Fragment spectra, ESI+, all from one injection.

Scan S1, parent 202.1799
81.070 | 4 = C6H9+,
84.081 | 13 = C5H10N+ tetrahydropyridinium (piperidine type),
85.065 | 17 = C5H9O+,
95.086 | 2,
102.091 | 100 = C5H12NO+,
103.093 | 4,
123.116 | 5 = C9H15+,
128.107 | 2 = C7H14NO+,
146.116 | 4 = C7H16NO2+,
156.975 | 2,
174.983 | 4,
176.976 | 7,
194.989 | 3,
202.180 | 29 = precursor
-> Neutral formula C11H23NO2 ([M+H]+); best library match 4-Hydroxy-1-(2-hydroxyethyl)-2,2,6,6-tetramethylpiperidine, SMILES CC1(C)CC(O)CC(C)(C)N1CCO. Retention time: 0.3 min.

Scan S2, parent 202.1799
81.069 | 5 = C6H9+,
84.081 | 16 = C5H10N+ tetrahydropyridinium (piperidine type),
85.065 | 14 = C5H9O+,
102.091 | 100 = C5H12NO+,
103.095 | 4,
123.117 | 8 = C9H15+,
146.117 | 3 = C7H16NO2+,
202.180 | 32 = precursor
-> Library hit: 4-Hydroxy-1-(2-hydroxyethyl)-2,2,6,6-tetramethylpiperidine; C11H23NO2; [M+H]+; CC1(C)CC(O)CC(C)(C)N1CCO. Retention time: 0.3 min.

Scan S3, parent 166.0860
77.039 | 4,
79.052 | 2,
84.960 | 63,
91.055 | 5 = C7H7+ benzyl/tropylium,
93.068 | 3,
95.051 | 3,
102.970 | 11,
103.054 | 65 = C8H7+,
104.057 | 4,
105.044 | 9,
120.081 | 100 = C8H10N+ phenylalanine immonium,
120.980 | 6,
121.084 | 7,
133.980 | 9,
142.984 | 16
-> Phenylalanine, NC(Cc1ccccc1)C(=O)O; C9H11NO2, [M+H]+. No standard was run. Estimated probability 0.90. Retention time: 0.5 min.
Chance of each structure for C9H11NO2 [M+H]+: Phenylalanine, NC(Cc1ccccc1)C(=O)O (90%) | something else (10%)

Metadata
Source: Mus musculus
Mass spectrometer: impact
Preparation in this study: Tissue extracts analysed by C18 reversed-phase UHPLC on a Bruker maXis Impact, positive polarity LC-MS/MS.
Treatment: Candida colonization
Method: C18 RP-UHPLC positive maXis Impact
Material: vagina
